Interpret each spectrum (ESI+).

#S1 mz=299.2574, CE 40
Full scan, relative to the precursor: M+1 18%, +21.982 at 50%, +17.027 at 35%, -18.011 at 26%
strong (>30%): 57.0701 [C4H9+] 299.2575 [precursor]
medium (5-30%): 57.0337 [C3H5O+] 67.0543 [C5H7+] 69.0699 [C5H9+] 71.0855 [C5H11+] 81.0698 [C6H9+] 83.0855 [C6H11+] 85.1011 [C6H13+] 95.0855 [C7H11+] 109.1011 [C8H13+] 123.1167 [C9H15+] 243.2314 [C15H31O2+ (C3H4O lost)]
weak (<5%): 55.0545 [C4H7+] 97.1012 [C7H13+] 137.1323 [C10H17+] 165.1636 [C12H21+] 221.2263 [C16H29+ (C2H6O3 lost)]
Identity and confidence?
The ion is C18H35O3+. Likely class: Glycerolipids. RT 9.6 min.

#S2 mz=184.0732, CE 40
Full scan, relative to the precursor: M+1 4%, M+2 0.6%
strong (>30%): 86.0964 [C5H12N+ (H3PO4 lost)] 124.9997 [C2H6O4P+ (C3H9N lost)] 184.0732 [precursor]
medium (5-30%): 60.0809 [C3H10N+] 71.0730 98.9841 [H4O4P+ (C5H11N lost)]
weak (<5%): 104.1069 [C5H14NO+ (HPO3 lost)] 116.9718 117.9797
Identity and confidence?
The ion is C5H15NO4P+. RT 9.6 min.

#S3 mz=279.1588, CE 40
strong (>30%): 67.0543 [C5H7+] 81.0699 [C6H9+] 95.0855 [C7H11+] 149.0233 [C8H5O3+]
medium (5-30%): 57.0701 [C4H9+] 69.0699 [C5H9+] 79.0542 [C6H7+] 83.0854 [C6H11+] 86.0965 93.0699 [C7H9+] 107.0854 [C8H11+] 109.1011 [C8H13+] 121.1013 [C9H13+] 123.1168 [C9H15+] 135.1167 [C10H15+] 137.1325 [C10H17+]
weak (<5%): 55.0544 [C4H7+] 261.2209
Identity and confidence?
C16H23O4+; most likely C16H22O4 as [M+H]+. No structure assigned. RT 9.7 min.

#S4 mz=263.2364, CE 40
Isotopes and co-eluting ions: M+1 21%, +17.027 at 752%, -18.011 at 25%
strong (>30%): 67.0543 [C5H7+] 81.0699 [C6H9+] 95.0855 [C7H11+] 109.1011 [C8H13+] 245.2260 [C18H29+ (H2O lost)] 263.2365 [precursor]
medium (5-30%): 69.0699 [C5H9+] 79.0542 [C6H7+] 91.0542 [C7H7+] 93.0698 [C7H9+] 105.0698 [C8H9+] 107.0855 [C8H11+] 119.0855 [C9H11+] 121.1012 [C9H13+] 123.1167 [C9H15+] 135.1167 [C10H15+] 147.1169 [C11H15+] 149.1324 [C11H17+]
Which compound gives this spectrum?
The ion is C18H31O+. Likely class: Fatty Acyls. RT 9.7 min.

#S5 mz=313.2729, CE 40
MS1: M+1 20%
strong (>30%): 313.2729 [precursor]
medium (5-30%): 57.0337 [C3H5O+] 57.0701 [C4H9+] 67.0543 [C5H7+] 69.0699 [C5H9+] 71.0855 [C5H11+] 81.0699 [C6H9+] 83.0855 [C6H11+] 85.1011 [C6H13+] 95.0855 [C7H11+] 109.1012 [C8H13+] 257.2471 [C16H33O2+ (C3H4O lost)]
weak (<5%): 55.0545 [C4H7+] 89.0596 97.1012 [C7H13+] 103.0754 [C5H11O2+] 123.1168 [C9H15+] 239.2367 [C16H31O+ (C3H6O2 lost)]
What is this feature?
The ion is C19H37O3+. Likely class: Glycerolipids. RT 9.7 min.

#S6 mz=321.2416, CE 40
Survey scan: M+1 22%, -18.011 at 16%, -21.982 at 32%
strong (>30%): 109.0648 [C7H9O+] 165.1273 [C11H17O+] 321.2415 [precursor]
medium (5-30%): 55.0545 [C4H7+] 67.0543 [C5H7+] 69.0699 [C5H9+] 79.0543 [C6H7+] 81.0699 [C6H9+] 93.0698 [C7H9+] 95.0491 [C6H7O+] 95.0856 [C7H11+] 97.0648 [C6H9O+] 105.0698 [C8H9+] 107.0855 [C8H11+] 109.1012 [C8H13+] 119.0856 [C9H11+] 265.1794 [C16H25O3+ (C4H8 lost)] 289.2154 [C19H29O2+ (CH4O lost)]
What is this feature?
C20H33O3+; most likely C20H32O3 as [M+H]+. No structure assigned. RT 9.7 min.

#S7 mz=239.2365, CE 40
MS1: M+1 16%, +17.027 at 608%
strong (>30%): 57.0701 [C4H9+] 67.0543 [C5H7+] 71.0855 [C5H11+] 81.0699 [C6H9+] 85.1011 [C6H13+] 95.0855 [C7H11+]
medium (5-30%): 55.0545 [C4H7+] 69.0699 [C5H9+] 83.0855 [C6H11+] 97.1012 [C7H13+] 109.1012 [C8H13+] 123.1167 [C9H15+]
weak (<5%): 79.0542 [C6H7+] 85.0648 89.0597 93.0698 239.2376 [precursor]
What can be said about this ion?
The ion is C16H31O+. Likely class: Fatty Acyls. RT 9.7 min.

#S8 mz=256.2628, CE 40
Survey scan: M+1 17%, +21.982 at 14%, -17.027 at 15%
strong (>30%): 256.2631 [precursor]
medium (5-30%): 57.0701 [C4H9+] 88.0757 [C4H10NO+] 102.0914 [C5H12NO+]
weak (<5%): 55.0545 [C4H7+] 64.0642 64.0659 69.0699 [C5H9+] 71.0492 [C4H7O+] 71.0855 [C5H11+] 72.0445 74.0600 [C3H8NO+] 78.8950 81.0700 [C6H9+] 83.0856 [C6H11+] 85.1010 [C6H13+] 95.0856 [C7H11+] 116.1069 [C6H14NO+]
What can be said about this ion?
Level 2: Palmitamide | C16H33NO | [M+H]+ | C(CCCCCCCCCCC)CCCC(N)=O Shorthand FA 16:0 amide. Chain, branch and double-bond positions are not determined. Belongs to Lipids and lipid-like molecules / Fatty Acyls. RT 9.7 min.

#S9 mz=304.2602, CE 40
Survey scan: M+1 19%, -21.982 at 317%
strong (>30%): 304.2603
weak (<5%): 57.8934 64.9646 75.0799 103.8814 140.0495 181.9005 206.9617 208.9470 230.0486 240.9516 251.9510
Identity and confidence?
Unknown. RT 9.7 min.

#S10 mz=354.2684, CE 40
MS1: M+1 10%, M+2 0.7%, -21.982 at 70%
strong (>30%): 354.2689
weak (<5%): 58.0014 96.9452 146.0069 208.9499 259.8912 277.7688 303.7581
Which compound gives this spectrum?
Unassigned. RT 9.8 min.

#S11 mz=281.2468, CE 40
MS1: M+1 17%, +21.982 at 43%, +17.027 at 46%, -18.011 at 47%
strong (>30%): 55.0545 [C4H7+] 67.0543 [C5H7+] 69.0699 [C5H9+] 81.0699 [C6H9+] 83.0855 [C6H11+] 93.0699 [C7H9+] 95.0855 [C7H11+] 97.1011 [C7H13+] 107.0854 [C8H11+] 109.1012 [C8H13+] 245.2261 [C18H29+ (2 H2O lost)] 263.2363 [C18H31O+ (H2O lost)]
medium (5-30%): 57.0701 [C4H9+] 91.0542 [C7H7+] 105.0698 [C8H9+] 119.0855 [C9H11+] 133.1012 [C10H13+] 147.1167 [C11H15+]
Identity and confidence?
The ion is C18H33O2+. Likely class: Fatty Acyls. RT 9.8 min.

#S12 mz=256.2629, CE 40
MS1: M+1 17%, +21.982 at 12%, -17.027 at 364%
strong (>30%): 256.2630 [precursor]
medium (5-30%): 88.0757 [C4H10NO+] 102.0913 [C5H12NO+]
weak (<5%): 55.0544 [C4H7+] 57.0701 [C4H9+] 64.0639 64.0660 67.0542 [C5H7+] 69.0699 [C5H9+] 71.0491 [C4H7O+] 71.0855 [C5H11+] 74.0600 [C3H8NO+] 83.0854 [C6H11+] 85.1011 [C6H13+] 95.0855 [C7H11+] 116.1069 [C6H14NO+]
Which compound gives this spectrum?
Palmitamide, C16H33NO, [M+H]+, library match (level 2). SMILES C(CCC)CCCCCCCCCCCC(N)=O Shorthand FA 16:0 amide. Chain isomers are possible. Class: Lipids and lipid-like molecules / Fatty Acyls. RT 9.8 min.

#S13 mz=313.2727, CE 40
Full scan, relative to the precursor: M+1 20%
strong (>30%): 57.0701 [C4H9+] 313.2731 [precursor]
medium (5-30%): 55.0545 [C4H7+] 57.0337 [C3H5O+] 67.0543 [C5H7+] 69.0700 [C5H9+] 71.0856 [C5H11+] 81.0699 [C6H9+] 83.0855 [C6H11+] 85.1012 [C6H13+] 95.0855 [C7H11+] 97.1011 [C7H13+] 109.1011 [C8H13+] 257.2471 [C16H33O2+ (C3H4O lost)]
weak (<5%): 89.0596 123.1168 [C9H15+] 239.2370 [C16H31O+ (C3H6O2 lost)] 303.7562
Best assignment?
The ion is C19H37O3+. Likely class: Glycerolipids. RT 9.8 min.

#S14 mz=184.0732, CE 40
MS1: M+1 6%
strong (>30%): 86.0964 [C5H12N+ (H3PO4 lost)] 124.9998 [C2H6O4P+ (C3H9N lost)] 184.0732 [precursor]
medium (5-30%): 60.0809 [C3H10N+] 71.0729 98.9841 [H4O4P+ (C5H11N lost)]
weak (<5%): 104.1069 [C5H14NO+ (HPO3 lost)]
Best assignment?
The ion is C5H15NO4P+. RT 9.8 min.

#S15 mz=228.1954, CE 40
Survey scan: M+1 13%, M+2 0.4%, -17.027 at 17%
strong (>30%): 67.0543 [C5H7+] 81.0699 [C6H9+] 83.0855 [C6H11+] 95.0855 [C7H11+] 109.1011 [C8H13+] 175.1481 [C13H19+ (2 H2O + NH3 lost)]
medium (5-30%): 55.0545 [C4H7+] 69.0699 [C5H9+] 93.0699 [C7H9+] 97.1012 [C7H13+] 107.0855 [C8H11+] 119.0854 [C9H11+] 133.1012 [C10H13+ (C3H13NO2 lost)] 147.1168 [C11H15+ (C2H11NO2 lost)] 151.1480 [C11H19+ (C2H7NO2 lost)] 193.1588 [C13H21O+ (H2O + NH3 lost)] 216.0402 228.1948 [precursor]
What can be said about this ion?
The ion is C13H26NO2+. Likely class: Fatty Acyls. RT 9.9 min.

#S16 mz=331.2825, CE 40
strong (>30%): 67.0543 [C5H7+] 79.0543 [C6H7+] 81.0699 [C6H9+] 91.0542 [C7H7+] 93.0698 [C7H9+] 95.0855 [C7H11+] 105.0698 [C8H9+] 107.0855 [C8H11+] 109.1012 [C8H13+] 119.0855 [C9H11+] 121.1011 [C9H13+] 133.1012 [C10H13+] 135.1168 [C10H15+] 147.1168 [C11H15+] 161.1324 [C12H17+] 175.1481 [C13H19+]
medium (5-30%): 131.0855 [C10H11+] 313.2730 [C19H37O3+ (H2O lost)]
Identity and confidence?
C19H39O4+; most likely C19H38O4 as [M+H]+. No structure assigned. RT 9.9 min.

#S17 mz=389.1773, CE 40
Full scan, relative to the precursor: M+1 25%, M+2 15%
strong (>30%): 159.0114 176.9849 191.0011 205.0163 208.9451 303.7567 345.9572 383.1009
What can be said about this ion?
Unassigned. RT 9.9 min.

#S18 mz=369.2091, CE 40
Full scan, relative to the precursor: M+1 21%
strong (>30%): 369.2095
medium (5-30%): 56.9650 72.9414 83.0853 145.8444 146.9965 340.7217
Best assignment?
Not annotated. RT 9.9 min.

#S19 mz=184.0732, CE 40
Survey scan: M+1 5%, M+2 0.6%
strong (>30%): 86.0964 [C5H12N+ (H3PO4 lost)] 124.9998 [C2H6O4P+ (C3H9N lost)] 184.0732 [precursor]
medium (5-30%): 60.0809 [C3H10N+] 71.0730 98.9841 [H4O4P+ (C5H11N lost)]
weak (<5%): 104.1071 143.0104
What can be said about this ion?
The ion is C5H15NO4P+. RT 9.9 min.

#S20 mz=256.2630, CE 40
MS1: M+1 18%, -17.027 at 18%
strong (>30%): 256.2630 [precursor]
medium (5-30%): 57.0701 [C4H9+] 88.0756 [C4H10NO+] 102.0913 [C5H12NO+]
weak (<5%): 55.0544 [C4H7+] 64.0642 64.0659 69.0699 [C5H9+] 71.0855 [C5H11+] 74.0599 [C3H8NO+] 81.0698 [C6H9+] 83.0854 [C6H11+] 85.1011 [C6H13+] 86.0963 [C5H12N+] 95.0854 [C7H11+] 116.1068 [C6H14NO+] 198.1279 199.1353
Which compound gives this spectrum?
The ion is C16H34NO+. Likely class: Fatty Acyls. RT 9.9 min.

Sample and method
Organism or sample type: Homo sapiens
Mass spectrometer: Thermo Q Exactive HF-X Orbitrap
Treatment: beta-glucan
Method: reversed phase C18, positive mode
Material: monocytes (cultured cells)
Sample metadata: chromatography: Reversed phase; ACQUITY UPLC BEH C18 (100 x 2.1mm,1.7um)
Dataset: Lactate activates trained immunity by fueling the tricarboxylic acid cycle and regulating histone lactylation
